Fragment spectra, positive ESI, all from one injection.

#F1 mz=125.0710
strong (>30%): 125.071 [C6H9N2O+ (precursor)] 84.045 [C4H6NO+ (loss of C2H3N)] 83.061 [C4H7N2+ (loss of C2H2O)] 84.056
medium (5-30%): 107.061 [C6H7N2+ (loss of H2O)] 84.081 56.050 [C3H6N+ (loss of C3H3NO)] 85.077
weak (<5%): 85.040 [C3H5N2O+ (loss of C3H4)]
-> Composition C6H9N2O+; not identified further. (p = 1.00). Observed at 15.6 min.

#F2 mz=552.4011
strong (>30%): 184.073 [C5H15NO4P+] 104.107 [C5H14NO+]
medium (5-30%): 86.097 [C5H12N+] 60.082 [C3H10N+]
weak (<5%): 125.000 534.391
-> Level 3: LPC 20:0 | C28H58NO7P | [M+H]+. Observed at 16.3 min.

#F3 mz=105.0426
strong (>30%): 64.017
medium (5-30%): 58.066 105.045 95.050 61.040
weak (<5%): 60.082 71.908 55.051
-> Unknown. Observed at 16.3 min.

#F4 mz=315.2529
strong (>30%): 139.112 [C9H15O+] 203.128 [C10H19O4+] 121.101 [C9H13+]
medium (5-30%): 81.071 [C6H9+] 157.122 [C9H17O2+ (*CCCCC(=O)OCCCC)] 69.071 [C5H9+] 97.065 [C6H9O+] 107.086 [C8H11+] 140.115 149.097 [C10H13O+] 93.071 [C7H9+] 97.102 [C7H13+]
weak (<5%): 266.797 144.032 161.872
-> [M+H]+, C18H34O4, CCCCOC(=O)CCCCCCCCC(=O)OCCCC, Dibutyl sebacate [level 2]. Class: Lipids and lipid-like molecules > Fatty Acyls. Observed at 16.1 min.

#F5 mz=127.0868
strong (>30%): 127.087 [C6H11N2O+ (precursor)] 85.040 [C3H5N2O+ (loss of C3H6)] 59.061 [C2H7N2+ (loss of C4H4O)] 85.077 [C4H9N2+ (loss of C2H2O)] 86.061 [C4H8NO+ (loss of C2H3N)] 92.078
medium (5-30%): 58.066 [C3H8N+ (loss of C3H3NO)] 87.056 [C3H7N2O+ (loss of C3H4)] 85.052 69.034 [C4H5O+ (loss of C2H6N2)] 109.076 [C6H9N2+ (loss of H2O)] 84.082 [C5H10N+ (loss of HNCO)] 87.020 55.055 [C4H7+ (loss of C2H4N2O)] 86.035 50.051
-> Composition C6H11N2O+; not identified further. (p = 1.00). Observed at 15.7 min.

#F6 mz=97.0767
strong (>30%): 56.050 [C3H6N+ (loss of C2H3N)] 97.077 [C5H9N2+ (precursor)]
medium (5-30%): 57.046 [C2H5N2+ (loss of C3H4)]
weak (<5%): 70.066 55.055 57.054
-> Composition C5H9N2+; not identified further. Likely class: Azoles. (p = 1.00). Observed at 15.1 min.

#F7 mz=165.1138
strong (>30%): 124.088 [C6H10N3+ (loss of C2H3N)]
medium (5-30%): 148.087 [C8H10N3+ (loss of NH3)] 107.061 [C6H7N2+ (loss of C2H6N2)] 165.114 [C8H13N4+ (precursor)] 83.061 [C4H7N2+ (loss of C4H6N2)] 125.072 125.083 [C5H9N4+ (loss of C3H4)]
weak (<5%): 142.968 120.081
-> Composition C8H13N4+; not identified further. (p = 1.00). Observed at 14.5 min.

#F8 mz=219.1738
strong (>30%): 219.174 [C15H23O+ (precursor)]
medium (5-30%): 57.071 [C4H9+] 163.112 [C11H15O+ (loss of C4H8)]
weak (<5%): 203.143 [C14H19O+ (loss of CH4)] 161.132 [C12H17+ (loss of C3H6O)] 135.080 [C9H11O+ (loss of C6H12)] 119.086 [C9H11+] 177.127 [C12H17O+ (loss of C3H6)]
-> Composition C15H23O+; not identified further. (p = 1.00). Observed at 14.3 min.

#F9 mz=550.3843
strong (>30%): 184.074 [C5H15NO4P+] 104.108 [C5H14NO+]
medium (5-30%): 86.097 [C5H12N+] 92.085
weak (<5%): 125.000 60.082 185.078
-> Level 3: LPC 20:1 | C28H56NO7P | [M+H]+. Observed at 15.0 min.

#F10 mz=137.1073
strong (>30%): 137.107 [C8H13N2+ (precursor)]
medium (5-30%): 97.076 [C5H9N2+ (loss of C3H4)] 95.061 [C5H7N2+ (loss of C3H6)] 110.032
weak (<5%): 56.050 [C3H6N+ (loss of C5H7N)] 72.033 68.050 [C4H6N+ (loss of C4H7N)]
-> Likely formula C8H12N2 ([M+H]+, ion C8H13N2+). (p = 0.94). Observed at 15.8 min.
Chance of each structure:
- 0.11 1,2-dimethyl-3-prop-2-enylimidazol-1-ium, C=CCn1cc[n+](C)c1C as [M]+
- 0.03 5-ethenyl-4-[(Z)-prop-1-enyl]-4,5-dihydro-1H-imidazole, C=CC1NC=NC1C=CC as [M+H]+
- 0.86 something else

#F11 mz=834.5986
strong (>30%): 184.073 [C5H15NO4P+]
medium (5-30%): 146.982 86.097 [C5H12N+]
weak (<5%): 125.000 651.526
-> [M+H]+ of PC 40:6, C48H84NO8P. (p = 0.96). Observed at 16.4 min.

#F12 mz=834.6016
strong (>30%): 184.074 [C5H15NO4P+]
medium (5-30%): 86.097 [C5H12N+] 146.982
weak (<5%): 185.078 651.535 125.000 60.082
-> [M+H]+ of PC 40:6, C48H84NO8P. (p = 0.96). Observed at 15.5 min.

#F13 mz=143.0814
strong (>30%): 101.071 [C4H9N2O+ (loss of C2H2O)] 59.061 [C2H7N2+ (loss of C4H4O2)] 85.040 [C3H5N2O+ (loss of C3H6O)] 60.045 [C2H6NO+ (loss of C4H5NO)] 88.024
medium (5-30%): 79.019 [C5H3O+ (loss of CH8N2O)] 118.968 84.045 [C4H6NO+ (loss of C2H5NO)]
weak (<5%): 56.966 61.040 103.051 [C3H7N2O2+ (loss of C3H4)] 102.092 102.075 59.931 120.965 102.056 97.029 143.082 [C6H11N2O2+ (precursor)]
-> Likely formula C6H10N2O2 ([M+H]+, ion C6H11N2O2+). (p = 0.96). Observed at 15.7 min.
Chance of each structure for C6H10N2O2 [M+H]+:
- 0.10 CC(=O)N=C(C)NC(C)=O (in silico)
- 0.90 something else

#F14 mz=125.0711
strong (>30%): 125.071 [C6H9N2O+ (precursor)] 84.045 [C4H6NO+ (loss of C2H3N)] 83.061 [C4H7N2+ (loss of C2H2O)]
medium (5-30%): 84.056 107.061 [C6H7N2+ (loss of H2O)] 84.082 85.077 85.040 [C3H5N2O+ (loss of C3H4)] 56.050 [C3H6N+ (loss of C3H3NO)]
weak (<5%): 59.061 [C2H7N2+ (loss of C4H2O)]
-> Composition C6H9N2O+; not identified further. (p = 1.00). Observed at 17.0 min.

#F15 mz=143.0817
strong (>30%): 101.072 [C4H9N2O+ (loss of C2H2O)] 59.061 [C2H7N2+ (loss of C4H4O2)] 85.040 [C3H5N2O+ (loss of C3H6O)] 60.045 [C2H6NO+ (loss of C4H5NO)] 79.019 [C5H3O+ (loss of CH8N2O)] 88.024
medium (5-30%): 118.968 56.966 61.041
weak (<5%): 97.029 [C5H5O2+ (loss of CH6N2)] 103.051 [C3H7N2O2+ (loss of C3H4)] 143.082 [C6H11N2O2+ (precursor)] 102.075 70.014 84.045 [C4H6NO+ (loss of C2H5NO)] 102.092 102.056 113.963
-> Likely formula C6H10N2O2 ([M+H]+, ion C6H11N2O2+). (p = 0.96). Observed at 15.2 min.
Chance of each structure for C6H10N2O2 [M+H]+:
- 0.10 CC(=O)N=C(C)NC(C)=O (in silico)
- 0.90 something else

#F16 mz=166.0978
strong (>30%): 124.088 [C6H10N3+ (loss of C2H2O)] 166.098 [C8H12N3O+ (precursor)]
medium (5-30%): 148.087 [C8H10N3+ (loss of H2O)] 125.072 [C6H9N2O+ (loss of C2H3N)] 107.061 [C6H7N2+ (loss of C2H5NO)] 125.082 83.061 [C4H7N2+ (loss of C4H5NO)] 125.091
weak (<5%): 142.967 84.961 84.045 149.072
-> Likely formula C8H11N3O ([M+H]+, ion C8H12N3O+). (p = 0.88). Observed at 14.9 min.
Chance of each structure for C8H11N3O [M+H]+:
- 0.09 N-(2,5-dimethylpyrimidin-4-yl)acetamide, CC(=O)Nc1nc(C)ncc1C (in silico)
- 0.04 CC(=O)Nc1cnc(C)nc1C (in silico)
- 0.04 CC(=O)Nc1nc(C)cnc1C (in silico)
- 0.83 something else

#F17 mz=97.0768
strong (>30%): 56.050 [C3H6N+ (loss of C2H3N)] 97.077 [C5H9N2+ (precursor)]
medium (5-30%): 57.046 [C2H5N2+ (loss of C3H4)]
weak (<5%): 57.054 70.066
-> Composition C5H9N2+; not identified further. Likely class: Azoles. (p = 1.00). Observed at 14.7 min.

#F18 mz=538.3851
strong (>30%): 184.074 [C5H15NO4P+] 104.108 [C5H14NO+]
medium (5-30%): 86.097 [C5H12N+] 60.082 [C3H10N+]
weak (<5%): 520.374 125.000 355.323
-> Level 3: LPC 19:0 | C27H56NO7P | [M+H]+. Observed at 15.5 min.

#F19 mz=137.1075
strong (>30%): 137.107 [C8H13N2+ (precursor)]
medium (5-30%): 97.077 [C5H9N2+ (loss of C3H4)] 95.061 [C5H7N2+ (loss of C3H6)] 68.050 [C4H6N+ (loss of C4H7N)]
weak (<5%): 97.053 82.106 134.830
-> Likely formula C8H12N2 ([M+H]+, ion C8H13N2+). (p = 0.95). Observed at 16.7 min.
Chance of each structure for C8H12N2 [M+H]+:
- 0.09 3,5-dimethyl-1-prop-2-enylpyrazole, C=CCn1nc(C)cc1C
- 0.05 2,5-dimethyl-1-prop-1-en-2-ylimidazole, C=C(C)n1c(C)cnc1C
- 0.86 something else

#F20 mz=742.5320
strong (>30%): 184.073 [C5H15NO4P+] 95.086 [C7H11+] 81.071 [C6H9+]
medium (5-30%): 601.519 [C39H69O4+] 67.055 [C5H7+] 109.102 [C8H13+] 83.086 [C6H11+] 69.071 [C5H9+] 121.102 [C9H13+] 97.102 [C7H13+] 135.117 [C10H15+] 86.097 [C5H12N+] 123.117 [C9H15+] 93.070 [C7H9+] 265.253 [C18H33O+] 149.133 [C11H17+] 55.055 [C4H7+] 107.086 [C8H11+]
-> Composition C41H77NO8P+; not identified further. Likely class: Glycerophospholipids. (p = 1.00). Observed at 17.0 min.

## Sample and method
Organism or sample type: Equus caballus
Run details: health: equine metabolic syndrome; method: dd-MS2 acquisition; material: blood plasma
Title: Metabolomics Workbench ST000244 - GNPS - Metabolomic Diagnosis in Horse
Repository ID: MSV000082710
